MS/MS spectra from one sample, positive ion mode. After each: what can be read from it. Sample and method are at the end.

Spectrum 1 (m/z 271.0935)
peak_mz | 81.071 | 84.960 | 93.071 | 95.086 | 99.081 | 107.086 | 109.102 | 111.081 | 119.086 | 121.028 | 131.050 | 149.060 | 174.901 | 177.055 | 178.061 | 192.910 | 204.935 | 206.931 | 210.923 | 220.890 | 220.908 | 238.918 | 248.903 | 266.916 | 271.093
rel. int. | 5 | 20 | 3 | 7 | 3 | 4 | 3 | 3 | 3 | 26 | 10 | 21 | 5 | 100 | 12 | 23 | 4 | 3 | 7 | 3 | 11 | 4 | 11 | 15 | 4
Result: Unassigned. RT 201 s.

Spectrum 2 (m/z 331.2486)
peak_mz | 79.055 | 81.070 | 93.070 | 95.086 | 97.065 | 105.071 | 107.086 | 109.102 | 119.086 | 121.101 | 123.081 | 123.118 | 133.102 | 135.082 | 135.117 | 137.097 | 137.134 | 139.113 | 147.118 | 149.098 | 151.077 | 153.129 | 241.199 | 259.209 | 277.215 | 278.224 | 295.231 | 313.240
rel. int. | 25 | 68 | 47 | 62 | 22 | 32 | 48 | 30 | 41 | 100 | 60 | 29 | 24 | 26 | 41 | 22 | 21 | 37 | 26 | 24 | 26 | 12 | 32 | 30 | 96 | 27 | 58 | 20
assignment | C6H7+ | C6H9+ | C7H9+ | C7H11+ | C6H9O+ | C8H9+ | C8H11+ | - | C9H11+ | C9H13+ | C8H11O+ | - | - | - | C10H15+ | - | - | - | - | - | - | - | - | - | C18H29O2+ loss of 3 H2O | C18H30O2+• | - | -
Result: Likely formula C18H34O5 ([M+H]+, ion C18H35O5+). RT 205 s.

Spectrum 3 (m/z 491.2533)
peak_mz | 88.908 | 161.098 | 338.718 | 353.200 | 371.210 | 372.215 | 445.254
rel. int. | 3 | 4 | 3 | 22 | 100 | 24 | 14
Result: No annotation. RT 211 s.

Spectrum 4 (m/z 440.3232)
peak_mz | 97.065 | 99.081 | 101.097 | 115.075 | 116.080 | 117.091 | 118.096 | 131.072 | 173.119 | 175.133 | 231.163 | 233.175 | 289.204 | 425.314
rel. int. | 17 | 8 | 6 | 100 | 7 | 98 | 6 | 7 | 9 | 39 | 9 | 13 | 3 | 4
assignment | C6H9O+ | C6H11O+ | C6H13O+ | C6H11O2+ | - | C6H13O2+ | - | - | - | C9H19O3+ | - | C12H25O4+ | - | -
Result: Likely formula C21H42O8 ([M+NH4]+, ion C21H46NO8+). Class: Organooxygen compounds. RT 217 s.
Possible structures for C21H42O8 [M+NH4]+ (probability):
0.13 CC(O)COC(C)COC(C)COC(C)COC(C)COC(C)COCC1CO1 (in silico)
0.87 not listed

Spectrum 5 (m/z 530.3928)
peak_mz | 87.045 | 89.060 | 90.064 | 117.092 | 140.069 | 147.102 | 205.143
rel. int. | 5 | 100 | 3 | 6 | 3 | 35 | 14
assignment | C4H7O2+ | C4H9O2+ | - | C6H13O2+ | - | C7H15O3+ | C10H21O4+
Result: Likely formula C25H52O10 ([M+NH4]+, ion C25H56NO10+). RT 218 s.
Possible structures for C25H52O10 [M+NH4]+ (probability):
0.08 CC(CO)OCC(C)OCC(C)OCC(C)OCC(C)OCC(C)OCC(C)OCCOCCO (in silico)
0.03 COCC(O)COC(C)COC(C)COC(C)COC(C)COC(C)COC(C)COC(C)CO
0.89 not listed

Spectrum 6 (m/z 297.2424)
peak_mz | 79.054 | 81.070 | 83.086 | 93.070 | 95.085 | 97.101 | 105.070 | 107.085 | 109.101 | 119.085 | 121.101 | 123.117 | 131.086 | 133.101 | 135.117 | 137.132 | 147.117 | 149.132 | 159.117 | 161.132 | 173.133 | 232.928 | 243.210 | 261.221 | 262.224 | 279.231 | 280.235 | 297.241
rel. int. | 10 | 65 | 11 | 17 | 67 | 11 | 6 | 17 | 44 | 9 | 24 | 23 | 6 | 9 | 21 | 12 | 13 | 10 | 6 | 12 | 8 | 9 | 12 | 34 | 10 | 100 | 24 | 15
assignment | C6H7+ | C6H9+ | C6H11+ | C7H9+ | C7H11+ | C7H13+ | C8H9+ | C8H11+ | C8H13+ | C9H11+ | C9H13+ | C9H15+ | C10H11+ | C10H13+ | C10H15+ | C10H17+ | C11H15+ | C11H17+ | C12H15+ | C12H17+ | - | - | C18H27+ loss of 3 H2O | C18H29O+ loss of 2 H2O | - | C18H31O2+ loss of H2O | - | precursor
Result: Ion formula C18H33O3+; adduct and structure open. RT 222 s.

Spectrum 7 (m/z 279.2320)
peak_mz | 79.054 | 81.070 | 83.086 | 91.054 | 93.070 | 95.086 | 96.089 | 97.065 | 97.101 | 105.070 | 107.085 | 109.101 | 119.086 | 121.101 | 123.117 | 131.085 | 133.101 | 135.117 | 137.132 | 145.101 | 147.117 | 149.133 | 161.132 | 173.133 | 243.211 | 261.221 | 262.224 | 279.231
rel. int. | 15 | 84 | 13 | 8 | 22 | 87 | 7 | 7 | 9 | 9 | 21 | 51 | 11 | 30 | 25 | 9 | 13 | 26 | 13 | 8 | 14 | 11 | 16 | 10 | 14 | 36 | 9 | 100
assignment | C6H7+ | C6H9+ | C6H11+ | C7H7+ | C7H9+ | C7H11+ | - | C6H9O+ | C7H13+ | C8H9+ | C8H11+ | C8H13+ | C9H11+ | C9H13+ | C9H15+ | C10H11+ | C10H13+ | C10H15+ | C10H17+ | C11H13+ | C11H15+ | C11H17+ | C12H17+ | - | C18H27+ loss of 2 H2O | C18H29O+ loss of H2O | - | precursor
Result: Ion formula C18H31O2+; adduct and structure open. Possibly formed in the source. Possibly an in-source product of scan 6. RT 222 s.

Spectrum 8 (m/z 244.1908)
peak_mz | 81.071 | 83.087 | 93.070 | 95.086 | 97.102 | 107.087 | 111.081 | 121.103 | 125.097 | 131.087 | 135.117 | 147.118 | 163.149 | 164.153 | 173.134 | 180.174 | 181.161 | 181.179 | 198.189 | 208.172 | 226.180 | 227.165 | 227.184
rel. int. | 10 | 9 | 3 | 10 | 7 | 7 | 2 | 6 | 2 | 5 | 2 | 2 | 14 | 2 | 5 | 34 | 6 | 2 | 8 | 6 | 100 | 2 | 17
assignment | C6H9+ | C6H11+ | - | C7H11+ | C7H13+ | C8H11+ | - | - | - | - | - | - | C12H19+ loss of CH7NO3 | - | - | C12H22N+ loss of CH2O2 + H2O | - | - | - | - | C13H24NO2+ loss of H2O | - | -
Result: Likely formula C13H25NO3 ([M+H]+, ion C13H26NO3+). RT 223 s.
Possible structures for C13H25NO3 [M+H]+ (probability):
0.21 13-amino-13-oxotridecanoic acid, NC(=O)CCCCCCCCCCCC(=O)O (in silico)
0.79 not listed

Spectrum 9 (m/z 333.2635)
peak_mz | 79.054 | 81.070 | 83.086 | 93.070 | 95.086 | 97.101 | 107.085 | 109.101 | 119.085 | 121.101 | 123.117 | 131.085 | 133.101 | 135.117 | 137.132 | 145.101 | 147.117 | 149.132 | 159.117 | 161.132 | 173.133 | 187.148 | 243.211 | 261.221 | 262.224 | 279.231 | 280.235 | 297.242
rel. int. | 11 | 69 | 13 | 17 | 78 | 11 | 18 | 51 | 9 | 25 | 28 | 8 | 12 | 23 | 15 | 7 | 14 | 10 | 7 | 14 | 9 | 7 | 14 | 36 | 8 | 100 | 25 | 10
assignment | C6H7+ | C6H9+ | C6H11+ | C7H9+ | C7H11+ | C7H13+ | C8H11+ | C8H13+ | C9H11+ | C9H13+ | C9H15+ | C10H11+ | C10H13+ | C10H15+ | C10H17+ | C11H13+ | C11H15+ | C11H17+ | C12H15+ | C12H17+ | C13H17+ | - | C18H27+ loss of H10O5 | C18H29O+ loss of H8O4 | - | C18H31O2+ loss of 3 H2O | - | C18H33O3+ loss of 2 H2O
Result: Likely formula C18H36O5 ([M+H]+, ion C18H37O5+). RT 224 s.

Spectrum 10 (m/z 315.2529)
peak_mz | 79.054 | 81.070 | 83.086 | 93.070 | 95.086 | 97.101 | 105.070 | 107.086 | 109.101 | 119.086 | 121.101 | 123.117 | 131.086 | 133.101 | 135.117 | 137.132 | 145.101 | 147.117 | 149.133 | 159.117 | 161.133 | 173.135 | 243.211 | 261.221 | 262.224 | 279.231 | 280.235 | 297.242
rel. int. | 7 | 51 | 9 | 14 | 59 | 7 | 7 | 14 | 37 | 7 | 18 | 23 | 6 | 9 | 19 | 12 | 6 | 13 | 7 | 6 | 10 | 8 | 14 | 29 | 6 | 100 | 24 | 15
assignment | C6H7+ | C6H9+ | C6H11+ | C7H9+ | C7H11+ | C7H13+ | C8H9+ | C8H11+ | C8H13+ | C9H11+ | C9H13+ | C9H15+ | C10H11+ | C10H13+ | C10H15+ | C10H17+ | C11H13+ | C11H15+ | C11H17+ | C12H15+ | C12H17+ | - | C18H27+ loss of H8O4 | C18H29O+ loss of 3 H2O | - | C18H31O2+ loss of 2 H2O | - | C18H33O3+ loss of H2O
Result: Likely formula C18H34O4 ([M+H]+, ion C18H35O4+). RT 224 s.
Possible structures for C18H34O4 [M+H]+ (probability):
0.10 18-hydroxy-(9,10)-epoxy-octadecanoate, O=C(O)CCCCCCCC1OC1CCCCCCCCO
0.90 not listed

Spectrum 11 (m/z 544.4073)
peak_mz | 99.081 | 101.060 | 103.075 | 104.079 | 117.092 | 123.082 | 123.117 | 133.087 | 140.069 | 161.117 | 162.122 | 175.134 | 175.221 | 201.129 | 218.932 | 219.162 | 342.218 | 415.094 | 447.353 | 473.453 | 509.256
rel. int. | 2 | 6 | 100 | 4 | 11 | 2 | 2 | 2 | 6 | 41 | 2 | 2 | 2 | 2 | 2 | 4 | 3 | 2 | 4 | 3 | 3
assignment | - | C5H9O2+ | C5H11O2+ | - | - | - | - | - | - | C8H17O3+ | - | - | - | - | - | - | - | - | - | - | -
Result: Likely formula C26H54O10 ([M+NH4]+, ion C26H58NO10+). RT 234 s.
Possible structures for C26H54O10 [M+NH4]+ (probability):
0.13 CC(O)COC(C)COC(C)COC(C)COC(C)COC(C)COC(C)COC(C)COCCO (in silico)
0.08 CC(CO)OCC(C)OCC(C)OCC(C)OCC(C)OCC(C)OCC(C)OCC(C)OCCO (in silico)
0.79 not listed

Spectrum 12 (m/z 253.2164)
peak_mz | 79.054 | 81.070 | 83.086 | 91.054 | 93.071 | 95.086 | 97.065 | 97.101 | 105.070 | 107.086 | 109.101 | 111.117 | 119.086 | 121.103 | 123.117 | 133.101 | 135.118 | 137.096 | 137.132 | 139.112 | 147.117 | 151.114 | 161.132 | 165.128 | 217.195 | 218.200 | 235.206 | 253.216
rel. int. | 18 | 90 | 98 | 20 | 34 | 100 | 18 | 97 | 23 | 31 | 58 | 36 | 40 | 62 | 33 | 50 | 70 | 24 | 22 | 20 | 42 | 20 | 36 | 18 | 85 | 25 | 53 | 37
assignment | C6H7+ | C6H9+ | C6H11+ | C7H7+ | C7H9+ | C7H11+ | C6H9O+ | C7H13+ | C8H9+ | C8H11+ | C8H13+ | C8H15+ | C9H11+ | - | C9H15+ | C10H13+ | - | C9H13O+ | C10H17+ | C9H15O+ | - | - | - | C11H17O+ loss of C5H12O | C16H25+ loss of 2 H2O | - | C16H27O+ loss of H2O | precursor
Result: Ion formula C16H29O2+; adduct and structure open. Class: Fatty Acyls. RT 234 s.

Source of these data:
Species: Zea mays with Bacillus subtilis
MS platform: Q-Exactive
Preparation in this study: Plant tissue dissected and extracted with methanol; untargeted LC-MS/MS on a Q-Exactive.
Material: corn plant tissue
Treatment: Bacillus subtilis inoculation
Extract: methanol
Data set: Corn-Bacillus Interaction V
Repository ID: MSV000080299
